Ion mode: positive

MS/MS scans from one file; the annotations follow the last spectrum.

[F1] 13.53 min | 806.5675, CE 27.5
mz[60.0809]=40 (C3H10N+) / mz[86.0962]=172 (C5H12N+) / mz[104.1069]=11 / mz[124.9996]=77 (C2H6O4P+) / mz[184.0730]=999
mz[185.0766]=25
[F2] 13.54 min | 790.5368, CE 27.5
mz[55.0544]=392 (C4H7+) / mz[67.0542]=855 (C5H7+) / mz[69.0698]=648 (C5H9+) / mz[79.0541]=750 (C6H7+) / mz[81.0697]=999 (C6H9+)
mz[83.0853]=407 (C6H11+) / mz[91.0541]=952 (C7H7+) / mz[93.0697]=733 (C7H9+) / mz[95.0853]=783 (C7H11+) / mz[105.0697]=505 (C8H9+)
mz[107.0853]=421 (C8H11+) / mz[117.0697]=421 (C9H9+) / mz[131.0853]=445 (C10H11+) / mz[649.5172]=596 (C43H69O4+)
[F3] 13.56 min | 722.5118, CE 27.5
mz[67.0542]=452 (C5H7+) / mz[79.0541]=378 (C6H7+) / mz[81.0697]=388 (C6H9+) / mz[91.0540]=473 (C7H7+) / mz[93.0697]=398 (C7H9+)
mz[95.0853]=361 (C7H11+) / mz[105.0696]=269 (C8H9+) / mz[107.0853]=281 (C8H11+) / mz[117.0696]=314 (C9H9+) / mz[119.0853]=290 (C9H11+)
mz[131.0853]=342 (C10H11+) / mz[266.2836]=407 (C18H36N+) / mz[359.2571]=999 (C23H35O3+) / mz[364.2602]=890 (C18H39NO4P+)

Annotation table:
F1 (806.5675): [M+H]+ of PC 38:6, C46H80NO8P (rule-based lipid annotation).
F2 (790.5368): The ion is C45H77NO8P+. Likely class: Glycerophospholipids.
F3 (722.5118): The ion is C41H73NO7P+. Likely class: Glycerophospholipids. (p = 0.98)
